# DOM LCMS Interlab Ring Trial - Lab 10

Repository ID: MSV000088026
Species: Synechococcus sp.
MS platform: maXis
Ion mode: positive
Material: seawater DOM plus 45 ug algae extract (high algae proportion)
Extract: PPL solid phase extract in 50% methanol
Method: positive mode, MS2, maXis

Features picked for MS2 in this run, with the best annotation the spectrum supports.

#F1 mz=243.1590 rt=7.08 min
>50%	147.1161 [C11H15+ loss of C2H8O4]
15-50%	149.0950 [C10H13O+ loss of C3H10O3] / 165.1276 [C11H17O+ loss of C2H6O3]
4-15%	175.1121 [C12H15O+ loss of CH8O3] / 193.1204 / 145.0999 [C11H13+ loss of C2H10O4] / 148.1198 / 151.1113 [C10H15O+ loss of C3H8O3]
<4%	160.0873 / 150.0993
ID: Likely formula C13H22O4 ([M+H]+, ion C13H23O4+).

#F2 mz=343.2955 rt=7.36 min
>50%	240.2315 [C15H30NO+ loss of C4H9NO2]
15-50%	241.2350
4-15%	183.1735 [C12H23O+ loss of C7H16N2O2]
ID: Composition C19H39N2O3+; not identified further. Class: Carboxylic acids and derivatives.

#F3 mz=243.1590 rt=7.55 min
>50%	147.1162 [C11H15+ loss of C2H8O4] / 157.1002 [C12H13+ loss of CH10O4]
15-50%	175.1110 [C12H15O+ loss of CH8O3]
4-15%	149.0960 [C10H13O+ loss of C3H10O3] / 165.1277 [C11H17O+ loss of C2H6O3] / 148.1199 / 147.0797 [C10H11O+ loss of C3H12O3] / 176.1157 / 145.1000 [C11H13+ loss of C2H10O4] / 158.1040
<4%	155.0865 / 163.1114 / 150.0984 / 151.1151
ID: Likely formula C13H22O4 ([M+H]+, ion C13H23O4+).

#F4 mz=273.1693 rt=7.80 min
>50%	153.1267 [C10H17O+ loss of C4H8O4] / 163.1115 [C11H15O+ loss of C3H10O4]
15-50%	145.1004 [C11H13+ loss of C3H12O5] / 181.1214 [C11H17O2+ loss of C3H8O3] / 165.0906
4-15%	149.0947 [C10H13O+ loss of C4H12O4] / 164.1133 / 191.1062 [C12H15O2+ loss of C2H10O3] / 154.1301 / 147.1157 [C11H15+ loss of C3H10O5] / 145.0643 [C10H9O+ loss of C4H16O4] / 155.0857 [C12H11+ loss of C2H14O5] / 153.0890 / 182.1250
ID: Likely formula C14H24O5 ([M+H]+, ion C14H25O5+).

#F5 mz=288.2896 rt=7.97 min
>50%	288.2892 [C17H38NO2+ (precursor)]
15-50%	270.2786 [C17H36NO+ loss of H2O]
4-15%	244.2635 [C15H34NO+ loss of C2H4O] / 271.2821 / 226.2525 [C15H32N+ loss of C2H6O2]
<4%	245.2659
ID: Composition C17H38NO2+; not identified further.
Structure candidates for C17H37NO2 [M+H]+, most likely first: 1-[1-hydroxyethyl(tridecyl)amino]ethanol, CCCCCCCCCCCCCN(C(C)O)C(C)O: 0.34; other: 0.66

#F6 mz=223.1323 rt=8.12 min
>50%	148.0874 [C10H12O+•] / 163.1111 [C11H15O+ loss of C2H4O2]
15-50%	147.0793 [C10H11O+ loss of C3H8O2]
4-15%	149.0224 / 149.0919 / 164.1160
ID: Likely formula C13H18O3 ([M+H]+, ion C13H19O3+).

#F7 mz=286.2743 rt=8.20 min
>50%	268.2631 [C17H34NO+ loss of H2O]
15-50%	153.1264 [C10H17O+ loss of C7H19NO] / 177.1279 / 187.1102
4-15%	163.1132 / 145.1012 / 269.2666 / 149.0943 / 149.1309 / 221.1533 / 161.0975 / 159.1172 / 181.1247 / 171.1171
ID: Composition C17H36NO2+; not identified further.

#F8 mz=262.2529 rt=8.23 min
>50%	262.2522 [C18H32N+ (precursor)]
15-50%	163.1353 [C11H17N+•] / 190.1581 [C13H20N+ loss of C5H12] / 176.1422 [C12H18N+ loss of C6H14]
4-15%	162.1260 / 177.1501 [C12H19N+•] / 219.1953 / 164.1368 / 149.1187 [C10H15N+•] / 218.1877
<4%	155.0870 / 260.2363 / 145.1015 / 158.1067
ID: Likely formula C18H31N ([M+H]+, ion C18H32N+).

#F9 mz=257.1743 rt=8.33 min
>50%	161.1319 [C12H17+ loss of C2H8O4] / 171.1165 [C13H15+ loss of CH10O4] / 147.1154 [C11H15+ loss of C3H10O4]
15-50%	189.1265 [C13H17O+ loss of CH8O3] / 145.1002 [C11H13+ loss of C3H12O4] / 179.1424 [C12H19O+ loss of C2H6O3] / 163.1106 [C11H15O+ loss of C3H10O3] / 147.0790 / 162.1360
4-15%	190.1293 / 172.1189 / 161.0960 [C11H13O+ loss of C3H12O3] / 156.0937 [C12H12+•] / 151.1099
ID: Likely formula C14H24O4 ([M+H]+, ion C14H25O4+).

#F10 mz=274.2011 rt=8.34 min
>50%	161.1315 [C12H17+ loss of C2H11NO4]
15-50%	171.1154 [C13H15+ loss of CH13NO4] / 189.1263 [C13H17O+ loss of CH11NO3] / 179.1412 / 147.1158 [C11H15+ loss of C3H13NO4] / 165.1265 [C11H17O+ loss of C3H11NO3] / 145.1008 [C11H13+ loss of C3H15NO4]
4-15%	207.1372 [C13H19O2+ loss of CH9NO2] / 172.1202 / 163.1117 [C11H15O+ loss of C3H13NO3] / 162.1347 / 190.1572 / 190.1293 / 159.1143
ID: Likely formula C14H24O4 ([M+NH4]+, ion C14H28NO4+).

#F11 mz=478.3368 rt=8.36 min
>50%	284.2941 [C18H38NO+ loss of C6H10O7]
15-50%	302.3055 [C18H40NO2+ loss of C6H8O6] / 326.3052 [C20H40NO2+ loss of C4H8O6]
4-15%	285.2985 / 254.2836 [C17H36N+] / 367.3084 / 266.2847 [C18H36N+] / 442.3178 / 308.2953 [C20H38NO+ loss of C4H10O7] / 158.0444 [C6H8NO4+] / 460.3261 [C24H46NO7+ loss of H2O] / 344.3158 [C20H42NO3+ loss of C4H6O5] / 282.2773 [C18H36NO+ loss of C6H12O7] / 478.3392 [C24H48NO8+ (precursor)]
ID: Likely formula C24H47NO8 ([M+H]+, ion C24H48NO8+).

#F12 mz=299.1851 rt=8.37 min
>50%	207.1376 [C13H19O2+ loss of C3H8O3]
15-50%	165.1283 / 249.1485 [C15H21O3+ loss of CH6O2] / 147.1174 / 161.1320 [C12H17+ loss of C4H10O5] / 179.1429 [C12H19O+ loss of C4H8O4]
4-15%	151.0741 [C9H11O2+ loss of C7H16O3] / 208.1411 / 211.0957 [C11H15O4+ loss of C5H12O] / 189.1280 / 145.1011 [C11H13+ loss of C5H14O5] / 165.0917 / 149.0942 / 171.1181
ID: Likely formula C16H26O5 ([M+H]+, ion C16H27O5+).
Structure candidates for C16H26O5 [M+H]+, most likely first: Artemether, COC1OC2OC3(C)CCC4C(C)CCC(C1C)C24OO3: 0.30; CCCCC(OC)C1(O)C(C)=C(C)C(=O)C1CC(=O)OC: 0.04; CCCCC1=CC2OC(C)(OC)C(C)(OC)OC2CC1=O: 0.03; other: 0.63

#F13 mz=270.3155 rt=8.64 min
>50%	158.1897 [C10H24N+ loss of C8H16] / 270.3148 [C18H40N+ (precursor)]
4-15%	156.1743 [C10H22N+ loss of C8H18] / 159.1930
ID: Composition C18H40N+; not identified further. Class: Organonitrogen compounds.

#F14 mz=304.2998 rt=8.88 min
>50%	212.2366 [C14H30N+ loss of C7H8]
4-15%	304.3002 [C21H38N+ (precursor)] / 213.2406 / 185.1318
<4%	175.1474
ID: Benzododecinium, CCCCCCCCCCCC[N+](C)(C)Cc1ccccc1 or a close isomer (C21H38N, [M]+). Class: Benzene and substituted derivatives.
Structure candidates for C21H38N [M]+, most likely first: Benzododecinium, CCCCCCCCCCCC[N+](C)(C)Cc1ccccc1: 0.93; other: 0.07

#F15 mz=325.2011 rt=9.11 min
>50%	209.1164 [C12H17O3+ loss of C6H12O2]
15-50%	153.0541 [C8H9O3+ loss of C10H20O2]
4-15%	191.1061 [C12H15O2+ loss of C6H14O3] / 210.1203 / 181.1215 [C11H17O2+ loss of C7H12O3] / 163.1109 [C11H15O+ loss of C7H14O4] / 181.0489 [C9H9O4+ loss of C9H20O] / 237.1120 [C13H17O4+ loss of C5H12O] / 149.0956 [C10H13O+ loss of C8H16O4] / 219.1009
ID: Likely formula C18H28O5 ([M+H]+, ion C18H29O5+).

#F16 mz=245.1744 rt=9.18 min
>50%	153.1263 [C10H17O+ loss of C3H8O3] / 145.1002 [C11H13+ loss of C2H12O4]
15-50%	163.1113 [C11H15O+ loss of C2H10O3]
4-15%	154.1303 / 159.0778 / 146.1049 / 154.0750 / 171.0784
ID: Likely formula C13H24O4 ([M+H]+, ion C13H25O4+).
Structure candidates for C13H24O4 [M+H]+, most likely first: Brassylic acid, O=C(O)CCCCCCCCCCCC(=O)O: 0.17; Dimethyl undecanedioate, COC(=O)CCCCCCCCCC(=O)OC: 0.06; other: 0.77

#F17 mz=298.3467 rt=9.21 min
>50%	298.3466 [C20H44N+ (precursor)]
15-50%	158.1900 [C10H24N+ loss of C10H20] / 186.2209 [C12H28N+ loss of C8H16]
4-15%	159.1935
<4%	187.2247 / 156.1741 [C10H22N+ loss of C10H22] / 184.2054 [C12H26N+ loss of C8H18]
ID: Composition C20H44N+; not identified further. Class: Organonitrogen compounds.

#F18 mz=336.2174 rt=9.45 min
>50%	276.1955 [C17H26NO2+ loss of C2H4O2] / 304.1903 [C18H26NO3+ loss of CH4O] / 258.1860 / 286.1791 [C18H24NO2+ loss of CH6O2]
15-50%	164.1067 [C10H14NO+ loss of C9H16O3] / 277.1983 / 220.1330 [C13H18NO2+ loss of C6H12O2] / 178.0857 [C10H12NO2+ loss of C9H18O2] / 287.1818 / 305.1953 / 260.2006 [C17H26NO+ loss of C2H4O3]
4-15%	194.1149 / 193.1071 / 206.1160 [C12H16NO2+ loss of C7H14O2]
ID: Likely formula C19H29NO4 ([M+H]+, ion C19H30NO4+).

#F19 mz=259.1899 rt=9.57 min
>50%	149.1314 [C11H17+ loss of C3H10O4]
15-50%	159.1164 [C12H15+ loss of C2H12O4]
4-15%	150.1348 / 167.1422 [C11H19O+ loss of C3H8O3] / 177.1249 / 147.1163 [C11H15+ loss of C3H12O4]
ID: Likely formula C14H26O4 ([M+H]+, ion C14H27O4+).

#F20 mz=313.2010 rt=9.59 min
>50%	207.1371 [C13H19O2+ loss of C4H10O3]
15-50%	165.1267 [C11H17O+ loss of C6H12O4] / 249.1479 [C15H21O3+ loss of C2H8O2] / 165.0904 [C10H13O2+ loss of C7H16O3]
4-15%	208.1406 / 147.1158 [C11H15+ loss of C6H14O5] / 189.1263 / 179.1427 [C12H19O+ loss of C5H10O4] / 151.0749 [C9H11O2+ loss of C8H18O3] / 161.1319 [C12H17+ loss of C5H12O5] / 193.0862 / 250.1512 / 225.1116 [C12H17O4+ loss of C5H12O]
<4%	149.0964
ID: Likely formula C17H28O5 ([M+H]+, ion C17H29O5+).
Structure candidates for C17H28O5 [M+H]+, most likely first: Arteether, CCOC1OC2OC3(C)CCC4C(C)CCC(C1C)C24OO3: 0.36; CCOC1CC2C(C)CCC3C(C)COC4OC1(C)OOC432: 0.06; other: 0.58
